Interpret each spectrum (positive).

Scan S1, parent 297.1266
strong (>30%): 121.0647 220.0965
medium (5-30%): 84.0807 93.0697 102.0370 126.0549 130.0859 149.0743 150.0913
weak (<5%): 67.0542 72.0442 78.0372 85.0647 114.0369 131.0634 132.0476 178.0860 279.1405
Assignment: Best ion formula, uncertain: C14H21N2O3S+. Estimated probability 0.88. It comes off at 283 s.
Peak assignments: m/z 220.0965 C12H14NO3+ (loss of C2H7NS) | m/z 178.0860 C10H12NO2+ | m/z 150.0913 C9H12NO+ | m/z 149.0743 C5H13N2OS+ | m/z 132.0476 C5H10NOS+ | m/z 130.0859 C6H12NO2+ | m/z 126.0549 C6H8NO2+ | m/z 121.0647 C8H9O+ | m/z 102.0370 C4H8NS+ | m/z 93.0697 C7H9+ | m/z 84.0807 C5H10N+ | m/z 78.0372 C2H8NS+ | m/z 72.0442 C3H6NO+ | m/z 67.0542 C5H7+

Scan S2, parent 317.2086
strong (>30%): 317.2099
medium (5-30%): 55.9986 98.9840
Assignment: The ion is C18H30NaO3+. Another ion of the same compound would help confirm this. Estimated probability 0.98. It comes off at 483 s.

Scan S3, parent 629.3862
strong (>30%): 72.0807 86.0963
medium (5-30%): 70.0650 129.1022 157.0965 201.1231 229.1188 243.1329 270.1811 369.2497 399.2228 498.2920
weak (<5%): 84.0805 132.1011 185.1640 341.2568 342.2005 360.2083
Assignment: C29H53N6O9+; most likely C29H52N6O9 as [M+H]+. No structure assigned. Estimated probability 0.98. It comes off at 272 s.
Peak assignments: m/z 498.2920 C23H40N5O7+ | m/z 399.2228 C18H31N4O6+ | m/z 369.2497 C18H33N4O4+ | m/z 360.2083 C11H30N5O8+ | m/z 270.1811 C13H24N3O3+ | m/z 243.1329 C11H19N2O4+ | m/z 201.1231 C9H17N2O3+ | m/z 157.0965 C7H13N2O2+ | m/z 132.1011 C6H14NO2+ | m/z 129.1022 C6H13N2O+ | m/z 86.0963 C5H12N+ | m/z 72.0807 C4H10N+ | m/z 70.0650 C4H8N+

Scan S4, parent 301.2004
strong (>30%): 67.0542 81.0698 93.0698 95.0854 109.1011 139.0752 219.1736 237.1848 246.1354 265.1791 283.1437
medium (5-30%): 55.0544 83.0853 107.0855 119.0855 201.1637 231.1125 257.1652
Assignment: C16H29O5+; most likely C16H28O5 as [M+H]+. No structure assigned. Estimated probability 0.93. It comes off at 339 s.
Peak assignments: m/z 265.1791 C16H25O3+ (loss of 2 H2O) | m/z 237.1848 C15H25O2+ (loss of CH2O2 + H2O) | m/z 219.1736 C15H23O+ (loss of CH6O4) | m/z 201.1637 C15H21+ | m/z 139.0752 C8H11O2+ | m/z 119.0855 C9H11+ | m/z 109.1011 C8H13+ | m/z 107.0855 C8H11+ | m/z 95.0854 C7H11+ | m/z 93.0698 C7H9+ | m/z 83.0853 C6H11+ | m/z 81.0698 C6H9+ | m/z 67.0542 C5H7+ | m/z 55.0544 C4H7+
Structure candidates for C16H28O5 [M+H]+, most likely first: O=C(O)CCCCCCCC(=O)CCCCCCC(=O)O (in silico) (0.11) | none of these (0.89)

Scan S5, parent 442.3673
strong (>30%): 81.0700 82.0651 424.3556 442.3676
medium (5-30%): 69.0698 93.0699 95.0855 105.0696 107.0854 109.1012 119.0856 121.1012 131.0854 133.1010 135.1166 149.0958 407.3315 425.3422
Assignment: The ion is C29H48NO2+. Estimated probability 1.00. It comes off at 455 s.
Peak assignments: m/z 442.3676 C29H48NO2+ precursor | m/z 425.3422 C29H45O2+ (loss of NH3) | m/z 424.3556 C29H46NO+ (loss of H2O) | m/z 407.3315 C29H43O+ (loss of H2O + NH3) | m/z 149.0958 C10H13O+ | m/z 135.1166 C10H15+ | m/z 133.1010 C10H13+ | m/z 131.0854 C10H11+ | m/z 121.1012 C9H13+ | m/z 119.0856 C9H11+ | m/z 109.1012 C8H13+ | m/z 107.0854 C8H11+ | m/z 105.0696 C8H9+ | m/z 95.0855 C7H11+ | m/z 93.0699 C7H9+ | m/z 82.0651 C5H8N+ | m/z 81.0700 C6H9+ | m/z 69.0698 C5H9+
Structure candidates for C29H47NO2 [M+H]+, most likely first: C=C(C)C1CCC2(C=O)CCC3(N)C(CCC4C5(C)CCC(O)C(C)(C)C5CCC43C)C12 (0.20) | CC1CCC2(C)CCC3(C)C(=CC(=O)C4C5(C)CCC(O)C(C)(N)C5CCC43C)C2C1C (0.09) | none of these (0.71)

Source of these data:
Organism or sample type: Mus musculus
Instrument: Q Exactive
Material: feces
Genotype: heterozygous Baat knockout
Extract: 70% methanol
Study: BAAT knockout mouse metabolome
